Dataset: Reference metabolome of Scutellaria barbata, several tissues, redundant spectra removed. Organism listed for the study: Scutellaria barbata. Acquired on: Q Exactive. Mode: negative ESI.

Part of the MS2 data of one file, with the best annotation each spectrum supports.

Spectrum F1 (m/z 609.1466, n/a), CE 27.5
110.0011 | 16.6%; 113.0247 | 8.0% C5H5O3-; 137.9962 | 6.7%; 139.0038 | 4.5%; 165.9908 | 17.1%; 166.9991 | 6.0%; 225.0555 | 4.3% C14H9O3-; 243.0663 | 17.5% C14H11O4-; 253.0504 | 8.5% C15H9O4-; 270.0535 | 16.2% C15H10O5-•; 271.0614 | 74.3% C15H11O5-; 433.1141 | 100.0% C21H21O10-; 447.0941 | 9.0% C21H19O11-; 609.1462 | 7.6% C27H29O16- (precursor)
C27H29O16-; most likely C27H30O16 as [M-H]-. No structure assigned.

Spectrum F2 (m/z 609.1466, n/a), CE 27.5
59.0139 | 3.2%; 85.0295 | 3.6%; 110.0012 | 10.6%; 124.0166 | 3.9%; 165.9910 | 11.5%; 225.0562 | 3.3%; 227.0716 | 3.2%; 243.0664 | 19.9% C14H11O4-; 253.0506 | 4.5% C15H9O4-; 270.0534 | 13.9% C15H10O5-•; 271.0613 | 75.3% C15H11O5-; 272.0647 | 3.6%; 433.1144 | 100.0% C21H21O10-; 434.1161 | 5.6%
C27H29O16-; most likely C27H30O16 as [M-H]-. No structure assigned.

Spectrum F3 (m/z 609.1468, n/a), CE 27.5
59.0139 | 9.7% C2H3O2-; 71.0139 | 8.6% C3H3O2-; 75.0088 | 17.4% C2H3O3-; 85.0296 | 10.0% C4H5O2-; 99.0089 | 25.1% C4H3O3-; 111.0089 | 6.5% C5H3O3-; 113.0246 | 14.3% C5H5O3-; 124.0167 | 8.6%; 129.0196 | 9.4% C5H5O4-; 139.0039 | 13.1%; 152.0115 | 9.4%; 243.0663 | 30.0% C14H11O4-; 253.0504 | 6.3% C15H9O4-; 271.0614 | 100.0% C15H11O5-
C27H29O16-; most likely C27H30O16 as [M-H]-. No structure assigned.

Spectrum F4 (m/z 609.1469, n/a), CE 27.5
59.0139 | 5.7% C2H3O2-; 69.0583 | 4.9%; 123.0091 | 11.2%; 124.0168 | 29.6% C6H4O3-•; 125.0247 | 14.6% C6H5O3-; 134.0377 | 10.7% C8H6O2-•; 149.9960 | 48.7%; 160.0170 | 4.6%; 168.0066 | 94.4% C7H4O5-•; 169.0146 | 5.2% C7H5O5-; 175.0399 | 6.8% C10H7O3-; 193.0505 | 6.2% C10H9O4-; 413.1457 | 5.7% C19H25O10-; 609.1462 | 100.0% C27H29O16- (precursor)
C27H29O16-; most likely C27H30O16 as [M-H]-. No structure assigned.

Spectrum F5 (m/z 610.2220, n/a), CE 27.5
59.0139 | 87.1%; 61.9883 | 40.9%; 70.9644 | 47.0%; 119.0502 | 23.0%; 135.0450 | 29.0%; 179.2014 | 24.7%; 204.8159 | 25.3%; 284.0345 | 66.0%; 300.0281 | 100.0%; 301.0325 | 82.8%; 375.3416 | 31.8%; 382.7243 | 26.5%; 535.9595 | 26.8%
Unknown.

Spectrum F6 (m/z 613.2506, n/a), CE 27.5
59.0139 | 100.0% C2H3O2-; 71.0139 | 24.4% C3H3O2-; 73.0295 | 9.8% C3H5O2-; 83.0140 | 3.8%; 85.0297 | 8.0% C4H5O2-; 89.0245 | 8.7% C3H5O3-; 101.0244 | 14.6% C4H5O3-; 113.0243 | 9.2% C5H5O3-; 161.0457 | 5.2% C6H9O5-; 277.2180 | 8.0% C18H29O2-; 321.2078 | 7.7% C19H29O4-; 365.1966 | 9.4% C20H29O6-; 525.2707 | 28.0% C27H41O10- loss of C2O4; 569.2607 | 73.2% C28H41O12- loss of CO2
C29H41O14-; most likely C29H42O14 as [M-H]-. No structure assigned. Likely class: Prenol lipids.

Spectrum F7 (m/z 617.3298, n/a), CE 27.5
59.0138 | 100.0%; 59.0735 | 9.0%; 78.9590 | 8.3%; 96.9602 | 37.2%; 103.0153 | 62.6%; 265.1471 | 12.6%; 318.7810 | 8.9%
Not annotated.

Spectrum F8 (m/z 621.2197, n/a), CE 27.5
59.0139 | 100.0% C2H3O2-; 61.9883 | 6.3%; 145.0300 | 2.6%; 263.0724 | 3.8%; 281.0825 | 7.9% C17H13O4-; 291.0681 | 2.6%; 293.0834 | 3.1%; 308.1071 | 3.3%; 309.0771 | 35.7% C18H13O5-; 323.0945 | 2.7%; 324.1005 | 26.5% C19H16O5-•; 339.1237 | 83.3% C20H19O5-; 340.1282 | 3.0%
Ion formula C30H37O14-; adduct and structure open.

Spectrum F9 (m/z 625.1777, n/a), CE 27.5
111.0089 | 14.4% C5H3O3-; 125.0245 | 14.0% C6H5O3-; 135.0453 | 15.8% C8H7O2-; 139.0038 | 13.1%; 139.0402 | 12.3% C7H7O3-; 151.0403 | 13.1% C8H7O3-; 168.0064 | 11.8% C7H4O5-•; 179.0352 | 13.2% C9H7O4-; 207.0299 | 20.1% C10H7O5-; 301.0356 | 82.1% C15H9O7-; 359.0987 | 100.0% C15H19O10-; 463.0885 | 41.4% C21H19O12-; 479.1411 | 58.0% C19H27O14-; 625.1785 | 37.0% C28H33O16- (precursor)
C28H33O16-; most likely C28H34O16 as [M-H]-. No structure assigned.

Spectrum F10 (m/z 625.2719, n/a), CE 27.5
59.0139 | 32.6% C2H3O2-; 69.1015 | 4.8%; 71.0139 | 17.9% C3H3O2-; 83.0505 | 5.5% C5H7O-; 89.0246 | 14.3% C3H5O3-; 101.0245 | 11.8% C4H5O3-; 113.0250 | 6.0% C5H5O3-; 119.0354 | 5.7% C4H7O4-; 163.1127 | 5.6% C11H15O-; 209.0824 | 6.0% C11H13O4-; 209.1185 | 100.0% C12H17O3-; 227.1292 | 17.4% C12H19O4-; 397.1353 | 29.4% C15H25O12-; 415.1465 | 16.1% C15H27O13-
Ion formula C27H45O16-; adduct and structure open.

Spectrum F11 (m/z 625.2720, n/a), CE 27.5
59.0139 | 22.4% C2H3O2-; 71.0139 | 14.0% C3H3O2-; 83.0503 | 7.0% C5H7O-; 89.0245 | 13.5% C3H5O3-; 101.0246 | 12.6% C4H5O3-; 113.0246 | 7.1% C5H5O3-; 119.0351 | 3.7%; 125.0246 | 4.0% C6H5O3-; 163.1133 | 5.1% C11H15O-; 209.1185 | 100.0% C12H17O3-; 227.1292 | 21.7% C12H19O4-; 235.0815 | 4.4%; 397.1354 | 26.5% C15H25O12-; 415.1460 | 15.8% C15H27O13-
Ion formula C27H45O16-; adduct and structure open.

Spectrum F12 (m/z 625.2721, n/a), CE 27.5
59.0138 | 22.9% C2H3O2-; 71.0139 | 14.3% C3H3O2-; 83.0503 | 6.8% C5H7O-; 89.0245 | 14.5% C3H5O3-; 101.0245 | 10.6% C4H5O3-; 113.0246 | 6.2% C5H5O3-; 119.0353 | 3.7%; 125.0247 | 4.7% C6H5O3-; 163.1130 | 5.2% C11H15O-; 165.1286 | 4.3% C11H17O-; 209.1185 | 100.0% C12H17O3-; 227.1291 | 19.3% C12H19O4-; 397.1355 | 24.4% C15H25O12-; 415.1458 | 15.9% C15H27O13-
Ion formula C27H45O16-; adduct and structure open.

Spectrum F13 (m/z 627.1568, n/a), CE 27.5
59.0138 | 11.2% C2H3O2-; 71.0138 | 26.3% C3H3O2-; 75.0087 | 23.9% C2H3O3-; 85.0296 | 23.4% C4H5O2-; 113.0245 | 20.2% C5H5O3-; 123.0091 | 12.1%; 123.0453 | 21.4% C7H7O2-; 124.0167 | 33.0% C6H4O3-•; 139.0401 | 12.3% C7H7O3-; 167.0350 | 46.6% C8H7O4-; 209.0453 | 11.3% C10H9O5-; 311.0771 | 11.6% C14H15O8-; 437.1095 | 13.5% C20H21O11-; 627.1565 | 100.0% C27H31O17- (precursor)
C27H31O17-; most likely C27H32O17 as [M-H]-. No structure assigned.

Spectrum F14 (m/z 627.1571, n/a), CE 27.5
83.0140 | 14.3% C4H3O2-; 97.0298 | 11.5% C5H5O2-; 123.0454 | 24.9% C7H7O2-; 125.0246 | 30.1% C6H5O3-; 133.0297 | 22.4% C8H5O2-; 167.0349 | 50.8% C8H7O4-; 209.0457 | 100.0% C10H9O5-; 239.0562 | 56.7% C11H11O6-; 269.0663 | 23.2% C12H13O7-; 277.0360 | 22.7% C13H9O7-; 329.0882 | 19.6% C14H17O9-; 387.0725 | 64.3% C19H15O9-; 417.0824 | 28.1% C20H17O10-; 507.1150 | 18.7% C23H23O13-
C27H31O17-; most likely C27H32O17 as [M-H]-. No structure assigned.

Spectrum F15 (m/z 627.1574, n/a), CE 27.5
109.0297 | 35.4% C6H5O2-; 111.0089 | 47.3% C5H3O3-; 125.0245 | 62.9% C6H5O3-; 137.0247 | 52.1% C7H5O3-; 139.0401 | 30.8% C7H7O3-; 153.0195 | 66.3% C7H5O4-; 179.0351 | 38.6% C9H7O4-; 183.0300 | 31.7% C8H7O5-; 195.0299 | 37.5% C9H7O5-; 303.0726 | 51.0% C12H15O9-; 345.0829 | 94.1% C14H17O10-; 465.1256 | 84.8% C18H25O14-; 507.1151 | 57.5% C23H23O13-; 627.1566 | 100.0% C27H31O17- (precursor)
C27H31O17-; most likely C27H32O17 as [M-H]-. No structure assigned.
Candidates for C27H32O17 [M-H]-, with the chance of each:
  12% O=C(C=Cc1ccc(O)c(O)c1)C1=C(O)C(O)(C2OC(CO)C(O)C(O)C2O)C(O)=C(C2OC(CO)C(O)C(O)C2O)C1=O (in silico)
  4% O=C(C=Cc1ccc(O)cc1O)C1=C(O)C(O)(C2OC(CO)C(O)C(O)C2O)C(O)=C(C2OC(CO)C(O)C(O)C2O)C1=O (in silico)
  84% none of these

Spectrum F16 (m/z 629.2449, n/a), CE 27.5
59.0139 | 34.9% C2H3O2-; 71.0139 | 9.9% C3H3O2-; 73.0295 | 7.3% C3H5O2-; 85.0296 | 3.9%; 101.0246 | 6.4% C4H5O3-; 124.0165 | 6.7%; 275.2020 | 11.1% C18H27O2-; 319.1913 | 5.1% C19H27O4-; 499.2556 | 5.8% C25H39O10-; 523.2524 | 6.1%; 541.2665 | 13.5% C27H41O11- loss of C2O4; 567.2449 | 15.4% C28H39O12- loss of CH2O3; 585.2556 | 100.0% C28H41O13- loss of CO2; 586.2600 | 8.1%
C29H41O15-; most likely C29H42O15 as [M-H]-. No structure assigned.

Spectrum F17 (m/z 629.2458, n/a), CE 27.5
59.0139 | 30.3% C2H3O2-; 69.0346 | 4.9% C4H5O-; 71.0139 | 11.7% C3H3O2-; 73.0295 | 12.9% C3H5O2-; 85.0296 | 6.0% C4H5O2-; 101.0246 | 9.7% C4H5O3-; 121.0663 | 5.2% C8H9O-; 319.1909 | 5.4% C19H27O4-; 337.2028 | 12.2% C19H29O5-; 499.2544 | 9.3% C25H39O10-; 541.2664 | 14.1% C27H41O11- loss of C2O4; 567.2466 | 8.3% C28H39O12- loss of CH2O3; 585.2558 | 100.0% C28H41O13- loss of CO2; 586.2562 | 8.9%
C29H41O15-; most likely C29H42O15 as [M-H]-. No structure assigned.

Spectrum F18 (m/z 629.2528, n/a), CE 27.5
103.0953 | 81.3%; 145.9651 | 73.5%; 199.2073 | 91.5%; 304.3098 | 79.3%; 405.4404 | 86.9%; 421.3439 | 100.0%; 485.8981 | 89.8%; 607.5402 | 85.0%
Unassigned.

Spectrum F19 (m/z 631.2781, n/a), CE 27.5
110.0614 | 11.5% C6H8NO-; 120.0821 | 57.4% C8H10N-; 122.0614 | 76.3% C7H8NO-; 251.1197 | 16.4% C16H15N2O-; 292.1217 | 17.3% C18H16N2O2-•; 293.1298 | 14.2% C18H17N2O2-; 432.1937 | 22.5% C25H26N3O4-; 436.1878 | 17.3% C24H26N3O5-; 476.1836 | 18.8% C26H26N3O6-; 477.1902 | 20.8% C26H27N3O6-•; 508.2094 | 36.3% C27H30N3O7-; 555.2618 | 58.6% C32H35N4O5- loss of C2H4O3; 599.2518 | 100.0% C33H35N4O7- loss of CH4O; 631.2779 | 80.0% C34H39N4O8- (precursor)
C34H39N4O8-; most likely C34H40N4O8 as [M-H]-. No structure assigned.
Candidates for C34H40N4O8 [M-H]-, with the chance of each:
  8% C=CC1=C(C)C(Cc2[nH]c(C3c4[nH]c(CC5NC(=O)C(C)=C5CCO)c(C)c4C(=O)C3C(=O)OC)c(CCC(=O)O)c2C)NC1=O
  3% C=CC1=C(C)C(C(O)c2[nH]c(C3c4[nH]c(CC5NC(=O)C(C)=C5CC)c(C)c4C(=O)C3C(=O)OC)c(CCC(=O)O)c2C)NC1=O (in silico)
  89% none of these

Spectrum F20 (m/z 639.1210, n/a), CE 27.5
59.0138 | 4.8% C2H3O2-; 85.0296 | 7.9% C4H5O2-; 95.0139 | 3.8%; 99.0089 | 3.6%; 111.0089 | 12.1% C5H3O3-; 113.0246 | 12.9% C5H5O3-; 135.0453 | 3.4%; 139.0039 | 15.6%; 166.9987 | 4.6%; 175.0248 | 3.7%; 301.0355 | 100.0% C15H9O7-; 463.0885 | 40.2% C21H19O12-; 477.0679 | 4.8% C21H17O13-; 639.1192 | 10.8% C27H27O18- (precursor)
C27H27O18-; most likely C27H28O18 as [M-H]-. No structure assigned.

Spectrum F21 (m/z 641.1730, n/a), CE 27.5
61.9883 | 53.2%; 123.0453 | 15.2% C7H7O2-; 125.0246 | 16.3% C6H5O3-; 135.0452 | 13.4% C8H7O2-; 151.0399 | 13.7% C8H7O3-; 152.0116 | 19.0% C7H4O4-•; 153.0195 | 15.8% C7H5O4-; 167.0351 | 43.0% C8H7O4-; 179.0348 | 20.5% C9H7O4-; 207.0301 | 34.8% C10H7O5-; 359.0985 | 100.0% C15H19O10-; 479.1359 | 71.6% C26H23O9-; 521.1310 | 32.1% C24H25O13-; 641.1719 | 50.5% C28H33O17- (precursor)
Ion formula C28H33O17-; adduct and structure open.

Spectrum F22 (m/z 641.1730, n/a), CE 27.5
108.0219 | 27.0% C6H4O2-•; 109.0297 | 7.7% C6H5O2-; 123.0454 | 19.3% C7H7O2-; 151.0037 | 5.4%; 152.0117 | 48.9% C7H4O4-•; 153.0196 | 19.9% C7H5O4-; 166.0272 | 6.9%; 167.0351 | 78.5% C8H7O4-; 181.0506 | 6.5% C9H9O4-; 191.0354 | 10.8% C10H7O4-; 209.0458 | 6.8% C10H9O5-; 297.0616 | 15.5% C13H13O8-; 311.0777 | 20.8% C14H15O8-; 479.1199 | 100.0% C22H23O12-
C28H33O17-; most likely C28H34O17 as [M-H]-. No structure assigned.

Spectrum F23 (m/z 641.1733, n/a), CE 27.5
108.0218 | 28.3% C6H4O2-•; 109.0297 | 8.0% C6H5O2-; 123.0454 | 18.1% C7H7O2-; 151.0041 | 5.3%; 152.0117 | 48.5% C7H4O4-•; 153.0195 | 17.8% C7H5O4-; 166.0273 | 7.9%; 167.0351 | 72.6% C8H7O4-; 181.0510 | 5.9% C9H9O4-; 191.0351 | 24.6% C10H7O4-; 209.0458 | 5.9% C10H9O5-; 297.0620 | 15.7% C13H13O8-; 311.0775 | 18.8% C14H15O8-; 479.1198 | 100.0% C22H23O12-
C28H33O17-; most likely C28H34O17 as [M-H]-. No structure assigned.

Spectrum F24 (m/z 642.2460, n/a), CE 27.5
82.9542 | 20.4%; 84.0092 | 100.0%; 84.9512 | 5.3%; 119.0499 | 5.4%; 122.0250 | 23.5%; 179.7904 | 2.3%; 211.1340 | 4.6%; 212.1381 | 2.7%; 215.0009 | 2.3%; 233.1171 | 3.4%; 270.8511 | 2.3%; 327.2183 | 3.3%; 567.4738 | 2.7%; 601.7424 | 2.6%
Unknown.

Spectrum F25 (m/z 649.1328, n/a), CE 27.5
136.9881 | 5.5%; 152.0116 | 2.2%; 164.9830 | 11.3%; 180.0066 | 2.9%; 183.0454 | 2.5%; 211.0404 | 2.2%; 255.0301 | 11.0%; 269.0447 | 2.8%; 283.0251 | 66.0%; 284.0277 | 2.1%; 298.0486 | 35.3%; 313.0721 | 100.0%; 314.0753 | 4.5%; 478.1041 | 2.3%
No confident match or formula.

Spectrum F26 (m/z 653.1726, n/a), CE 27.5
71.0138 | 4.6% C3H3O2-; 108.0218 | 53.2% C6H4O2-•; 109.0297 | 15.2% C6H5O2-; 149.0246 | 21.8% C8H5O3-; 150.0326 | 6.0%; 152.0117 | 100.0% C7H4O4-•; 153.0200 | 4.5% C7H5O4-; 163.0401 | 4.6% C9H7O3-; 164.0480 | 12.8% C9H8O3-•; 209.0459 | 11.0% C10H9O5-; 223.0614 | 11.7% C11H11O5-; 429.1047 | 15.9% C18H21O12-; 447.1148 | 42.3% C18H23O13-; 653.1725 | 79.6% C29H33O17- (precursor)
C29H33O17-; most likely C29H34O17 as [M-H]-. No structure assigned.
Candidates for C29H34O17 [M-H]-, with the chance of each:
  15% COc1cc(C=CC(=O)OCC2(O)COC(OC3C(Oc4ccc(O)c(C(=O)O)c4)OC(CO)C(O)C3O)C2O)cc(OC)c1O (in silico)
  85% none of these

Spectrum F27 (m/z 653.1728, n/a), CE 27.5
125.0246 | 14.5% C6H5O3-; 133.0296 | 2.8%; 137.0246 | 5.7% C7H5O3-; 161.0246 | 12.7% C9H5O3-; 197.0609 | 3.2%; 225.0558 | 5.3% C14H9O3-; 241.0507 | 3.0%; 257.0457 | 3.3%; 269.0456 | 100.0% C15H9O5-; 270.0491 | 3.1%; 287.0562 | 16.6% C15H11O6-; 431.0986 | 43.7% C21H19O10-; 449.1088 | 4.7% C21H21O11-; 491.1205 | 4.8% C23H23O12-
C29H33O17-; most likely C29H34O17 as [M-H]-. No structure assigned.
Candidates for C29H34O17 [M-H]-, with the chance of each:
  6% CC(=O)OCC1OC(Oc2cc(O)cc3c2C=C(OC2OC(CO)C(O)C(O)C2O)C(c2ccc(O)c(O)c2)O3)C(O)C(O)C1O
  5% CC(=O)OCC1OC(OC2=Cc3c(cc(O)cc3OC3OC(CO)C(O)C(O)C3O)OC2c2ccc(O)c(O)c2)C(O)C(O)C1O
  89% none of these

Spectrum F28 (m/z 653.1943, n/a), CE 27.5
91.0190 | 6.9%; 108.0220 | 7.6%; 123.0453 | 31.6% C7H7O2-; 152.0117 | 7.4%; 167.0351 | 100.0% C8H7O4-; 209.0457 | 40.2% C10H9O5-; 239.0561 | 16.0% C11H11O6-; 269.0669 | 11.0% C12H13O7-; 329.0883 | 18.2% C14H17O9-; 371.0987 | 23.5% C16H19O10-; 401.1087 | 22.2% C17H21O11-; 431.1193 | 15.6% C18H23O12-; 533.1516 | 39.1% C22H29O15-; 653.1935 | 6.7% C26H37O19- (precursor)
C26H37O19-; most likely C26H38O19 as [M-H]-. No structure assigned.

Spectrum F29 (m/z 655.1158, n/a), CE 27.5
59.0139 | 11.0% C2H3O2-; 71.0139 | 11.9% C3H3O2-; 72.9931 | 10.2% C2HO3-; 75.0088 | 18.3% C2H3O3-; 85.0296 | 24.7% C4H5O2-; 99.0089 | 29.8% C4H3O3-; 111.0089 | 13.4% C5H3O3-; 113.0246 | 34.3% C5H5O3-; 139.0039 | 15.2%; 141.0195 | 62.0% C6H5O4-; 193.0354 | 11.3% C6H9O7-; 303.0512 | 19.6% C15H11O7-; 351.0570 | 100.0% C12H15O12-; 655.1164 | 9.1% C27H27O19- (precursor)
Tentative composition C27H27O19-.

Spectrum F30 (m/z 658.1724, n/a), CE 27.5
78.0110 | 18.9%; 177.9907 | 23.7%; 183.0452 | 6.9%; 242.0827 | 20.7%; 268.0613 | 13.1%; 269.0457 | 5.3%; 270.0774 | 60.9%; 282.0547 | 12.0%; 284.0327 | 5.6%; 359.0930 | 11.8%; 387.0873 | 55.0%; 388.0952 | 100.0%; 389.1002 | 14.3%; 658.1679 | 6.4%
Unknown.
